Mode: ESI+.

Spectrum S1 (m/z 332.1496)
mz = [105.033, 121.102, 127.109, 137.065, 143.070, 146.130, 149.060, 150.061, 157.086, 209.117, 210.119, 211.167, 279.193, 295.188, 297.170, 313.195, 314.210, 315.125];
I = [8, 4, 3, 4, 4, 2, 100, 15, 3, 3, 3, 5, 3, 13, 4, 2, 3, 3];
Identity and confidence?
The ion is C18H22NO5+. Confidence 0.93. Eluted at 3.8 min.
Annotated peaks: 149.060 = C9H9O2+; 105.033 = C7H5O+

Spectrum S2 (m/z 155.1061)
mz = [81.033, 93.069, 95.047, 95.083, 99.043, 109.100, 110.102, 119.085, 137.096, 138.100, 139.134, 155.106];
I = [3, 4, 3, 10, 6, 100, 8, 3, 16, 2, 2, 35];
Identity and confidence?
Ion C9H15O2+, likely [M+H]+ of C9H14O2; structure open. Confidence 0.97. Eluted at 4.3 min.
Possible structures for C9H14O2 [M+H]+ (probability): 2-nonen-4-olide, CCCCCC1C=CC(=O)O1: 0.43; 2-butan-2-yl-2,3-dihydropyran-6-one, CCC(C)C1CC=CC(=O)O1: 0.05; 2-butyl-3-methyl-2H-furan-5-one, CCCCC1OC(=O)C=C1C: 0.03; not listed: 0.49
Annotated peaks: 155.106 = C9H15O2+ (precursor); 137.096 = C9H13O+ loss of H2O; 109.100 = C8H13+ loss of CH2O2; 99.043 = C5H7O2+ loss of C4H8; 93.069 = C7H9+ loss of C2H6O2

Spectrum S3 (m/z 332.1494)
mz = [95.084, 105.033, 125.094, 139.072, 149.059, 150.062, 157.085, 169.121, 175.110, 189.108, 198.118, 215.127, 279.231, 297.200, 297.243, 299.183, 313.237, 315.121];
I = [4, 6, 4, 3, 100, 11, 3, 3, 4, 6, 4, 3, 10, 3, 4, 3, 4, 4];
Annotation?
The ion is C18H22NO5+. Confidence 0.95. Eluted at 5.1 min.
Annotated peaks: 315.121 = C18H19O5+ loss of NH3; 149.059 = C9H9O2+; 105.033 = C7H5O+; 95.084 = C7H11+

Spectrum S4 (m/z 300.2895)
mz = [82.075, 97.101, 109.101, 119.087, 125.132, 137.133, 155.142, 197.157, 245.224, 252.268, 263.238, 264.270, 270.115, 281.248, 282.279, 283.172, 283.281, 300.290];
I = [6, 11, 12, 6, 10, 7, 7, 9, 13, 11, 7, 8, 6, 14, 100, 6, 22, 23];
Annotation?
The ion is C18H38NO2+. Confidence 1.00. Eluted at 5.6 min.
Annotated peaks: 300.290 = C18H38NO2+ (precursor); 282.279 = C18H36NO+ loss of H2O; 252.268 = C17H34N+ loss of CH4O2; 155.142 = C10H19O+; 137.133 = C10H17+; 125.132 = C9H17+; 109.101 = C8H13+; 97.101 = C7H13+

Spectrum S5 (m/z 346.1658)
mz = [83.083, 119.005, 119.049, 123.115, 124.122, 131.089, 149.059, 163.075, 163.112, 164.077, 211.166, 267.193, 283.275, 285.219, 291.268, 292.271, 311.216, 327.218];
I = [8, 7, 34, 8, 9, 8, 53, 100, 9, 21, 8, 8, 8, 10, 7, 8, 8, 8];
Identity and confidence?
The ion is C19H24NO5+. Confidence 0.94. Eluted at 5.8 min.
Annotated peaks: 163.112 = C11H15O+; 163.075 = C10H11O2+; 149.059 = C9H9O2+; 119.049 = C8H7O+

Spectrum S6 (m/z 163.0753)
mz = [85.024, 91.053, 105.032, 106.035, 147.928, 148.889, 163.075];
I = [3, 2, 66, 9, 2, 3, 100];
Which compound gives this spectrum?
The ion is C10H11O2+. May be an in-source fragment. Confidence 1.00. Eluted at 6.0 min.
Annotated peaks: 163.075 = C10H11O2+ (precursor); 105.032 = C7H5O+ loss of C3H6O

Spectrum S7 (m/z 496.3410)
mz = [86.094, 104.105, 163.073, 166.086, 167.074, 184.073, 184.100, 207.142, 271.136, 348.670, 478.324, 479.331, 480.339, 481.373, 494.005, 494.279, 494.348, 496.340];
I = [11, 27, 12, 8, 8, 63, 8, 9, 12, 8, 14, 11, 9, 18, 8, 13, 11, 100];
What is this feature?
Level 3: LPC 16:0 | C24H50NO7P | [M+H]+. Eluted at 6.1 min.
Annotated peaks: 496.340 = C24H51NO7P+ (precursor); 478.324 = C24H49NO6P+ loss of H2O; 184.073 = C5H15NO4P+; 166.086 = C9H12NO2+

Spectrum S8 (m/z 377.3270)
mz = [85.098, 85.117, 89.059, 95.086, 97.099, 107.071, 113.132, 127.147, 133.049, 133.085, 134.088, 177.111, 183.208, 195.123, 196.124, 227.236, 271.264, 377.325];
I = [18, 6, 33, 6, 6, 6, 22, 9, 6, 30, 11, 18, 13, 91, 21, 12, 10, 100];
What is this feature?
Ion C21H45O5+, likely [M+H]+ of C21H44O5; structure open. Class: Organooxygen compounds. Confidence 0.93. Eluted at 6.9 min.
Possible structures for C21H44O5 [M+H]+ (probability): 2-[2-[2-(2-tridecoxyethoxy)ethoxy]ethoxy]ethanol, CCCCCCCCCCCCCOCCOCCOCCOCCO: 0.43; 2-[2-[2-[2-(11-methyldodecoxy)ethoxy]ethoxy]ethoxy]ethanol, CC(C)CCCCCCCCCCOCCOCCOCCOCCO: 0.05; not listed: 0.52
Annotated peaks: 377.325 = C21H45O5+ (precursor); 271.264 = C17H35O2+; 227.236 = C15H31O+; 195.123 = C8H19O5+; 133.049 = C5H9O4+; 127.147 = C9H19+; 113.132 = C8H17+; 95.086 = C7H11+

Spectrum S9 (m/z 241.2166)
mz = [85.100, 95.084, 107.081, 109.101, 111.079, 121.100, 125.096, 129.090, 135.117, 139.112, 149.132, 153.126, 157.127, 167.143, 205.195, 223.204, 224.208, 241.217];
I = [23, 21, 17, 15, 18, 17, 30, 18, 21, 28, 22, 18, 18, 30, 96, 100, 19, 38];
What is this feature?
Ion C15H29O2+, likely [M+H]+ of C15H28O2; structure open. Confidence 0.91. Eluted at 7.0 min.
Annotated peaks: 241.217 = C15H29O2+ (precursor); 223.204 = C15H27O+ loss of H2O; 205.195 = C15H25+ loss of 2 H2O; 167.143 = C11H19O+ loss of C4H10O; 153.126 = C10H17O+ loss of C5H12O; 139.112 = C9H15O+; 129.090 = C7H13O2+; 125.096 = C8H13O+; 121.100 = C9H13+; 111.079 = C7H11O+; 109.101 = C8H13+; 95.084 = C7H11+; 85.100 = C6H13+

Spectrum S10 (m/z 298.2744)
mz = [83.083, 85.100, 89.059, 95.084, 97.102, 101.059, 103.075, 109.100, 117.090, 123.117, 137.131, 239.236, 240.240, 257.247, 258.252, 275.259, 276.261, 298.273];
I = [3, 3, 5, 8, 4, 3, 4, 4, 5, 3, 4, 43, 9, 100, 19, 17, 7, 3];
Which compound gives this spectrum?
The ion is C18H36NO2+. Confidence 0.95. Eluted at 7.7 min.
Annotated peaks: 298.273 = C18H36NO2+ (precursor); 257.247 = C16H33O2+ loss of C2H3N; 239.236 = C16H31O+ loss of C2H5NO; 137.131 = C10H17+; 117.090 = C6H13O2+; 97.102 = C7H13+; 95.084 = C7H11+

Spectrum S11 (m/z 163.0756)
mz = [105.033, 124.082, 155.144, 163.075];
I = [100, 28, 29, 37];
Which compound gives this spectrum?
The ion is C10H11O2+. May be an in-source fragment. Confidence 1.00. Eluted at 9.8 min.
Annotated peaks: 163.075 = C10H11O2+ (precursor); 105.033 = C7H5O+ loss of C3H6O

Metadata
Species: Homo sapiens
Mass spectrometer: maXis
Preparation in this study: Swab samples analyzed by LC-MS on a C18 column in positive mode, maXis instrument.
Method: C18 column, positive mode, maXis
Material: skin swab, head
Title: Surferbiome London
Tags: surferbiome, american gut
